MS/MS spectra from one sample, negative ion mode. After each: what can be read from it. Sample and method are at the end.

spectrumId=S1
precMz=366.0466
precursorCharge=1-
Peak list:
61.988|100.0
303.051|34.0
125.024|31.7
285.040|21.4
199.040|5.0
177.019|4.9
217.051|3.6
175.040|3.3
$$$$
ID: Tentative composition C15H12NO10-. Energy setting: 27.5.
Assigned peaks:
  125.024: C6H5O3-
  177.019: C9H5O4-
  199.040: C12H7O3-

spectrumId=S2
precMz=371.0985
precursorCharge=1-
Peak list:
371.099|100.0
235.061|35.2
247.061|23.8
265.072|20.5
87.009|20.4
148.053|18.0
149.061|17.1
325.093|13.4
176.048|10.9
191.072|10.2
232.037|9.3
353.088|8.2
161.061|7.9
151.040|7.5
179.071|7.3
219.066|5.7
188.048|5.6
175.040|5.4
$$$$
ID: Ion formula C16H19O10-; adduct and structure open. Energy setting: 27.5.
Assigned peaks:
  87.009: C3H3O3-
  148.053: C9H8O2-•
  149.061: C9H9O2-
  151.040: C8H7O3-
  161.061: C10H9O2-
  175.040: C10H7O3-
  176.048: C10H8O3-•
  179.071: C10H11O3-
  188.048: C11H8O3-•
  191.072: C11H11O3-
  219.066: C12H11O4-
  232.037: C12H8O5-•
  235.061: C12H11O5-
  247.061: C13H11O5-
  265.072: C13H13O6-
  325.093: C15H17O8-
  353.088: C16H17O9-
  371.099: C16H19O10- precursor

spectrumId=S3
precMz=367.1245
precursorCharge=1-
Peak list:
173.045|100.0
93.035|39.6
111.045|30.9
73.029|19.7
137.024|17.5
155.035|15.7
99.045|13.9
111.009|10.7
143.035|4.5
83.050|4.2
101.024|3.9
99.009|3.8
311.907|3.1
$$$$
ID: Ion formula C14H23O11-; adduct and structure open. Class: Organooxygen compounds. Energy setting: 27.5.
Assigned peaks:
  73.029: C3H5O2-
  83.050: C5H7O-
  93.035: C6H5O-
  99.045: C5H7O2-
  111.009: C5H3O3-
  111.045: C6H7O2-
  137.024: C7H5O3-
  143.035: C6H7O4-
  155.035: C7H7O4-
  173.045: C7H9O5-

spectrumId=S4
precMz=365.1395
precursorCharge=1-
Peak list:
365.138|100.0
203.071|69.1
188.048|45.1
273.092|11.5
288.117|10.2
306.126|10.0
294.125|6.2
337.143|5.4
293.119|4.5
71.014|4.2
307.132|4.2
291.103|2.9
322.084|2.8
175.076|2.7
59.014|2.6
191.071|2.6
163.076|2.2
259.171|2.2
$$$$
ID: Ion C22H21O5-, likely [M-H]- of C22H22O5; structure open. Energy setting: 27.5.
Assigned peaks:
  71.014: C3H3O2-
  188.048: C11H8O3-•
  203.071: C12H11O3-
  273.092: C19H13O2-
  288.117: C20H16O2-•
  291.103: C19H15O3-
  293.119: C19H17O3-
  306.126: C20H18O3-•
  365.138: C22H21O5- precursor

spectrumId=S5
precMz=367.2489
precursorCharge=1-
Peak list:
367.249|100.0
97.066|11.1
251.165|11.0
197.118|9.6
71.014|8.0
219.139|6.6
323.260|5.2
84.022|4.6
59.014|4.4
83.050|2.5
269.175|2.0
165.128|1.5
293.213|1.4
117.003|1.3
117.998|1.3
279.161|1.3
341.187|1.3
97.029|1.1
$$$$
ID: Ion formula C21H35O5-; adduct and structure open. Energy setting: 27.5.
Assigned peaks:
  59.014: C2H3O2-
  71.014: C3H3O2-
  83.050: C5H7O-
  97.029: C5H5O2-
  97.066: C6H9O-
  197.118: C11H17O3-
  219.139: C14H19O2-
  251.165: C15H23O3-
  269.175: C15H25O4-
  279.161: C16H23O4-
  293.213: C18H29O3-
  323.260: C20H35O3-
  367.249: C21H35O5- precursor

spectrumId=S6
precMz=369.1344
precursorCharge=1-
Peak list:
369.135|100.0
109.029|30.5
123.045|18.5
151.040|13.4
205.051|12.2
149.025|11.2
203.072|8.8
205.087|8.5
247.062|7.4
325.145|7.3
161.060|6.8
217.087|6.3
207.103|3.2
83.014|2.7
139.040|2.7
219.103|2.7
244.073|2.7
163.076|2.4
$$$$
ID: Ion C21H21O6-, likely [M-H]- of C21H22O6; structure open. Energy setting: 27.5.
Assigned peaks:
  83.014: C4H3O2-
  109.029: C6H5O2-
  123.045: C7H7O2-
  139.040: C7H7O3-
  149.025: C8H5O3-
  151.040: C8H7O3-
  161.060: C10H9O2-
  163.076: C10H11O2-
  203.072: C12H11O3-
  205.051: C11H9O4-
  205.087: C12H13O3-
  207.103: C12H15O3-
  217.087: C13H13O3-
  219.103: C13H15O3-
  247.062: C13H11O5-
  325.145: C20H21O4-
  369.135: C21H21O6- precursor

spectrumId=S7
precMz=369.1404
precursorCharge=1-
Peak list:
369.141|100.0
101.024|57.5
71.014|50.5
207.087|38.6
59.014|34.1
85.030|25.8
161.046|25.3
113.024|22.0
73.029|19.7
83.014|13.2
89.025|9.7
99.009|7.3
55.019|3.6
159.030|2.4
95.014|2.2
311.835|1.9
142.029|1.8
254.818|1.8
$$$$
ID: Ion formula C14H25O11-; adduct and structure open. Energy setting: 27.5.
Assigned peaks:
  55.019: C3H3O-
  59.014: C2H3O2-
  71.014: C3H3O2-
  73.029: C3H5O2-
  83.014: C4H3O2-
  85.030: C4H5O2-
  89.025: C3H5O3-
  99.009: C4H3O3-
  101.024: C4H5O3-
  113.024: C5H5O3-
  159.030: C6H7O5-
  161.046: C6H9O5-
  207.087: C8H15O6-
  369.141: C14H25O11- precursor

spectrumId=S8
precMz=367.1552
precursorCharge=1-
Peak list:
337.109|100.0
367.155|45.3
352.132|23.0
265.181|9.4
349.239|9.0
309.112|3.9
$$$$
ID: Ion C22H23O5-, likely [M-H]- of C22H24O5; structure open. Energy setting: 27.5.
Assigned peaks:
  337.109: C20H17O5-
  352.132: C21H20O5-•
  367.155: C22H23O5- precursor
Structure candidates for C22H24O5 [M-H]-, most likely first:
  COc1cc(-c2oc3c(O)cc(CC=C(C)C)cc3c2C)cc(OC)c1O (19%)
  Garveatin C, COc1c(C(C)=O)c(C)cc2cc3c(c(O)c12)C(=O)C(C)(C)C(=O)C3(C)C (6%)
  something else (75%)

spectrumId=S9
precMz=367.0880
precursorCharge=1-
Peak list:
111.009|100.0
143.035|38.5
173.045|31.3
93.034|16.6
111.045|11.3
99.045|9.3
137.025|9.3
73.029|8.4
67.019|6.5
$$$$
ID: Ion C13H19O12-, likely [M-H]- of C13H20O12; structure open. Energy setting: 27.5.
Assigned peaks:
  67.019: C4H3O-
  73.029: C3H5O2-
  93.034: C6H5O-
  99.045: C5H7O2-
  111.009: C5H3O3-
  111.045: C6H7O2-
  137.025: C7H5O3-
  143.035: C6H7O4-
  173.045: C7H9O5-

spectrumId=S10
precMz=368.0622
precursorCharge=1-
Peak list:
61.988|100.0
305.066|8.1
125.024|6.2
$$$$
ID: The ion is best explained as C15H14NO10-. Energy setting: 27.5.
Assigned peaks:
  125.024: C6H5O3-

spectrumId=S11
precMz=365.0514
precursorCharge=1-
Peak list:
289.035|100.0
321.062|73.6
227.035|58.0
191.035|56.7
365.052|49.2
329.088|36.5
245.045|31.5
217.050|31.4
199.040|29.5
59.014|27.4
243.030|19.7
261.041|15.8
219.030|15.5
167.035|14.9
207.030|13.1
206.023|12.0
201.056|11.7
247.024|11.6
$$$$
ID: Ion C16H13O10-, likely [M-H]- of C16H14O10; structure open. Energy setting: 27.5.
Assigned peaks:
  59.014: C2H3O2-
  167.035: C8H7O4-
  191.035: C10H7O4-
  199.040: C12H7O3-
  201.056: C12H9O3-
  206.023: C10H6O5-•
  207.030: C10H7O5-
  217.050: C12H9O4-
  219.030: C11H7O5-
  227.035: C13H7O4-
  243.030: C13H7O5-
  245.045: C13H9O5-
  247.024: C12H7O6-
  261.041: C13H9O6-
  289.035: C14H9O7-
  321.062: C15H13O8-
  365.052: C16H13O10- precursor

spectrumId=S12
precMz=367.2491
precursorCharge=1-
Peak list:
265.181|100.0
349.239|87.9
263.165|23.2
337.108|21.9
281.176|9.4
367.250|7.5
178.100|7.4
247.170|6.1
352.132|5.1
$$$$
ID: Ion C21H35O5-, likely [M-H]- of C21H36O5; structure open. Energy setting: 27.5.
Assigned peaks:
  247.170: C16H23O2-
  263.165: C16H23O3-
  265.181: C16H25O3-
  281.176: C16H25O4-
  349.239: C21H33O4-
  367.250: C21H35O5- precursor
Structure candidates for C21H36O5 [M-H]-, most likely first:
  CC(C)CCC1=C(O)C(O)(CCC(C)C)C(=O)C(C(O)CC(C)C)=C1O (10%)
  CCC(C)C(=O)C1=C(O)C(O)(C(O)CCC(C)C)C(CC=C(C)C)C1O (9%)
  CCC(C)C(O)C1=C(O)C(CCC(C)C)=C(O)C(O)(CCC(C)C)C1=O (5%)
  CC(C)CCC(O)C1(O)C(O)=C(C(=O)CC(C)C)C(=O)C1CCC(C)C (4%)
  something else (72%)

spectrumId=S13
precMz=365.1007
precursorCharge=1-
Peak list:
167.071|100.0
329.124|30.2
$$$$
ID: Ion C15H22ClO8-, likely [M+Cl]- of C15H22O8; structure open. Energy setting: 27.5.
Assigned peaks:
  167.071: C9H11O3-
  329.124: C15H21O8-

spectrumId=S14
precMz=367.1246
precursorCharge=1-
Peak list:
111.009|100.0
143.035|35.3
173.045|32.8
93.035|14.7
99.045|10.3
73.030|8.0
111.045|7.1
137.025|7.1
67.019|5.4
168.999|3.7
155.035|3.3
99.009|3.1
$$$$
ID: Ion formula C14H23O11-; adduct and structure open. Class: Organooxygen compounds. Energy setting: 27.5.
Assigned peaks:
  67.019: C4H3O-
  73.030: C3H5O2-
  93.035: C6H5O-
  99.045: C5H7O2-
  111.009: C5H3O3-
  111.045: C6H7O2-
  137.025: C7H5O3-
  143.035: C6H7O4-
  173.045: C7H9O5-

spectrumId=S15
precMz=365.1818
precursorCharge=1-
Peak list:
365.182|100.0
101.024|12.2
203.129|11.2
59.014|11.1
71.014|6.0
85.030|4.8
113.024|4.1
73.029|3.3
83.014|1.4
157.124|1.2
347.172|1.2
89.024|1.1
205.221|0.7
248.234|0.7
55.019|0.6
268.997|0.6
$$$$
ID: Ion formula C16H29O9-; adduct and structure open. Energy setting: 27.5.
Assigned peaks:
  55.019: C3H3O-
  59.014: C2H3O2-
  71.014: C3H3O2-
  73.029: C3H5O2-
  83.014: C4H3O2-
  85.030: C4H5O2-
  89.024: C3H5O3-
  101.024: C4H5O3-
  113.024: C5H5O3-
  157.124: C9H17O2-
  203.129: C10H19O4-
  347.172: C16H27O8-
  365.182: C16H29O9- precursor

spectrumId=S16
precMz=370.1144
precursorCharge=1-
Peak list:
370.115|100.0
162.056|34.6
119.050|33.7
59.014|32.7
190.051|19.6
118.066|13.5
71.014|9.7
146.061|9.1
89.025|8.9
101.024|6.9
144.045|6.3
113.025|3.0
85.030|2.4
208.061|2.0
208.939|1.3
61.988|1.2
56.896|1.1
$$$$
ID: Ion C16H20NO9-, likely [M-H]- of C16H21NO9; structure open. Energy setting: 27.5.
Assigned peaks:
  59.014: C2H3O2-
  71.014: C3H3O2-
  85.030: C4H5O2-
  89.025: C3H5O3-
  101.024: C4H5O3-
  113.025: C5H5O3-
  118.066: C8H8N-
  119.050: C8H7O-
  144.045: C9H6NO-
  146.061: C9H8NO-
  162.056: C9H8NO2-
  190.051: C10H8NO3-
  208.061: C10H10NO4-
  370.115: C16H20NO9- precursor

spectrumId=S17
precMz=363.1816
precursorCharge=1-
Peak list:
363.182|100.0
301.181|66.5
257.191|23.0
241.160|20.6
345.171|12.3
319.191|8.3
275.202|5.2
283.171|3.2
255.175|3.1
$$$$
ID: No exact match. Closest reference: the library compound, C=C1CC2(C(=O)O)CC1CCC2C1(C)CCCC2(C)C(=O)OC(O)C21 ([M-H]- 347.1864), shifted by +15.9949 (+O). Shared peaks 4, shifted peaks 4. Ion C20H27O6-, neutral C20H28O6. Probably an extra oxygen (hydroxylated or oxidized form); the site is not known. The link is tentative. Energy setting: 27.5.
Assigned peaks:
  241.160: C17H21O-
  255.175: C18H23O-
  257.191: C18H25O-
  275.202: C18H27O2-
  283.171: C19H23O2-
  301.181: C19H25O3-
  319.191: C19H27O4-
  345.171: C20H25O5-
  363.182: C20H27O6- precursor

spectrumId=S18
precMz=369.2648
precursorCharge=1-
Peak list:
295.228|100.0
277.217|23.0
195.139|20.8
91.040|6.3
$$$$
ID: Ion formula C21H37O5-; adduct and structure open. Energy setting: 27.5.
Assigned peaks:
  91.040: C3H7O3-
  195.139: C12H19O2-
  277.217: C18H29O2-
  295.228: C18H31O3-

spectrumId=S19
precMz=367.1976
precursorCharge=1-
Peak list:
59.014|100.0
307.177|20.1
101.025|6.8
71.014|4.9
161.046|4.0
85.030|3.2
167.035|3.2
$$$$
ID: Level 3: related to the [M+HCOO]- ion of 2-(hydroxymethyl)-6-(3-hydroxy-6-methylheptoxy)oxane-3,4,5-triol, CC(C)CCC(O)CCOC1OC(CO)C(O)C(O)C1O, with +CH2 (+14.0157 Da). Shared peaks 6, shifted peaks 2. So [M+HCOO]- of C15H30O7. Reads as one more CH2 (methylated form or homolog). Energy setting: 27.5.
Assigned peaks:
  59.014: C2H3O2-
  71.014: C3H3O2-
  85.030: C4H5O2-
  101.025: C4H5O3-
  161.046: C6H9O5-
  307.177: C14H27O7-

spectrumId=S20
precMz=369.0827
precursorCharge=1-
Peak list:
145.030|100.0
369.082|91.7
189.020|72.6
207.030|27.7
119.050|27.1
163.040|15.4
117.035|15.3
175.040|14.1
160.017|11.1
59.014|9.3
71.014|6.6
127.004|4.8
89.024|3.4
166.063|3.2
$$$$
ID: Ion C16H17O10-, likely [M-H]- of C16H18O10; structure open. Energy setting: 27.5.
Assigned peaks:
  59.014: C2H3O2-
  71.014: C3H3O2-
  117.035: C8H5O-
  119.050: C8H7O-
  127.004: C5H3O4-
  145.030: C9H5O2-
  163.040: C9H7O3-
  175.040: C10H7O3-
  207.030: C10H7O5-
  369.082: C16H17O10- precursor

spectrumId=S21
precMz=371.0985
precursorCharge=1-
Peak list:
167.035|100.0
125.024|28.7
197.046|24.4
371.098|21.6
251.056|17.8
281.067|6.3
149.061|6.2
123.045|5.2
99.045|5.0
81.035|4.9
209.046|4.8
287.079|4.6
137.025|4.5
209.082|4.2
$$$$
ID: Ion formula C16H19O10-; adduct and structure open. Energy setting: 27.5.
Assigned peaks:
  81.035: C5H5O-
  99.045: C5H7O2-
  123.045: C7H7O2-
  125.024: C6H5O3-
  137.025: C7H5O3-
  149.061: C9H9O2-
  167.035: C8H7O4-
  197.046: C9H9O5-
  209.046: C10H9O5-
  209.082: C11H13O4-
  251.056: C12H11O6-
  281.067: C13H13O7-
  371.098: C16H19O10- precursor

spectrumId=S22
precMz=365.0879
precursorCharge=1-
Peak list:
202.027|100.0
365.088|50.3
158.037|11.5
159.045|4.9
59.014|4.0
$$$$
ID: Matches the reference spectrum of 1-hydroxy-4-[(2S,3R,4S,5S,6R)-3,4,5-trihydroxy-6-(hydroxymethyl)oxan-2-yl]oxynaphthalene-2-carboxylic acid. Formula C17H18O9, ion [M-H]-, structure O=C(O)c1cc(OC2OC(CO)C(O)C(O)C2O)c2ccccc2c1O. A positional isomer or stereoisomer could give the same spectrum. Belongs to Organooxygen compounds. Energy setting: 27.5.
Assigned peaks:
  158.037: C10H6O2-•
  159.045: C10H7O2-
  202.027: C11H6O4-•
  365.088: C17H17O9- precursor

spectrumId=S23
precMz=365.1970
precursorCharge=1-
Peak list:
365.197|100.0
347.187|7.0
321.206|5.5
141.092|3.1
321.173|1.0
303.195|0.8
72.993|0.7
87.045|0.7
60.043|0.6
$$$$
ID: Ion C20H29O6-, likely [M-H]- of C20H30O6; structure open. Energy setting: 27.5.
Assigned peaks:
  72.993: C2HO3-
  87.045: C4H7O2-
  141.092: C8H13O2-
  347.187: C20H27O5-
  365.197: C20H29O6- precursor
Structure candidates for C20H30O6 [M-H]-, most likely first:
  O=C(O)CCCC(CC1CCC2OC2C1)(CC1CCC2OC2C1)C(=O)O (7%)
  CC(C)(C(=O)O)C1CCC23C=CC(CC2C1(C)CC(=O)O)C(O)(CO)C3 (in silico) (6%)
  CC(C)(CCCc1c(O)ccc(O)c1CCCC(C)(C)C(=O)O)C(=O)O (4%)
  something else (83%)

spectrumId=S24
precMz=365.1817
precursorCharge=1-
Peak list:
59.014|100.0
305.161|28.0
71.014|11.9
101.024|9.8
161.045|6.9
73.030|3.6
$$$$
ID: Ion formula C16H29O9-; adduct and structure open. Class: Fatty Acyls. Energy setting: 27.5.
Assigned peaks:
  59.014: C2H3O2-
  71.014: C3H3O2-
  101.024: C4H5O3-
  161.045: C6H9O5-
  305.161: C14H25O7-

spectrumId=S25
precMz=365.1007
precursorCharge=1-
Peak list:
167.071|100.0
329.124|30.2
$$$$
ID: Ion C15H22ClO8-, likely [M+Cl]- of C15H22O8; structure open. Energy setting: 27.5.
Assigned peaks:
  167.071: C9H11O3-
  329.124: C15H21O8-

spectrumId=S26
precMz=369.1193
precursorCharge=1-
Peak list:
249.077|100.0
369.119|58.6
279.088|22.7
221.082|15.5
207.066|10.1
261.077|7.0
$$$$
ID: Ion C17H21O9-, likely [M-H]- of C17H22O9; structure open. Energy setting: 27.5.
Assigned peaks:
  207.066: C11H11O4-
  221.082: C12H13O4-
  249.077: C13H13O5-
  261.077: C14H13O5-
  279.088: C14H15O6-
  369.119: C17H21O9- precursor

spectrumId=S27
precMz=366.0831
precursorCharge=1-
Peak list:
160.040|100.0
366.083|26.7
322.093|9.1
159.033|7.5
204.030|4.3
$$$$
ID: Ion C16H16NO9-, likely [M-H]- of C16H17NO9; structure open. Energy setting: 27.5.
Assigned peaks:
  160.040: C9H6NO2-
  204.030: C10H6NO4-
  322.093: C15H16NO7-
  366.083: C16H16NO9- precursor
Structure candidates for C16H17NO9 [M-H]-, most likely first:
  Xanthurenate-8-O-glucoside, O=C(O)c1cc(O)c2cccc(OC3OC(CO)C(O)C(O)C3O)c2n1 (10%)
  Zeanoside B, O=C(O)c1cc(=O)[nH]c2c(OC3OC(CO)C(O)C(O)C3O)cccc12 (7%)
  O=C(O)c1cc(OC2OC(CO)C(O)C(O)C2O)c2cccc(O)c2n1 (5%)
  something else (78%)

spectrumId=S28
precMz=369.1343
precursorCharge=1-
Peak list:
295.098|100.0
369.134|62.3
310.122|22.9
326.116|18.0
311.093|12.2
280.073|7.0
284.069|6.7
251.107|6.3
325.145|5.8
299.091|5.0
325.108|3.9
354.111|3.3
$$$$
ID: Ion formula C21H21O6-; adduct and structure open. Energy setting: 27.5.
Assigned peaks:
  251.107: C17H15O2-
  295.098: C18H15O4-
  310.122: C19H18O4-•
  311.093: C18H15O5-
  325.145: C20H21O4-
  326.116: C19H18O5-•
  369.134: C21H21O6- precursor

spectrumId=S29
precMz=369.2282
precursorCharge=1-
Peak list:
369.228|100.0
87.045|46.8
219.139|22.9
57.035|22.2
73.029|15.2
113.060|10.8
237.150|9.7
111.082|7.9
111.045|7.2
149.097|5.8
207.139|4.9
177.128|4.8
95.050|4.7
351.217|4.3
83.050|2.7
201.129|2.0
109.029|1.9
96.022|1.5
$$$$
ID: Ion C20H33O6-, likely [M-H]- of C20H34O6; structure open. Energy setting: 27.5.
Assigned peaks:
  57.035: C3H5O-
  73.029: C3H5O2-
  83.050: C5H7O-
  87.045: C4H7O2-
  95.050: C6H7O-
  109.029: C6H5O2-
  111.045: C6H7O2-
  111.082: C7H11O-
  113.060: C6H9O2-
  149.097: C10H13O-
  177.128: C12H17O-
  201.129: C14H17O-
  207.139: C13H19O2-
  219.139: C14H19O2-
  237.150: C14H21O3-
  351.217: C20H31O5-
  369.228: C20H33O6- precursor

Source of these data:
Organism listed for the study: Taxus wallichiana var. chinensis
Acquired on: Q Exactive
Title: Reference metabolome of Taxus wallichiana var. chinensis, several tissues, redundant spectra removed
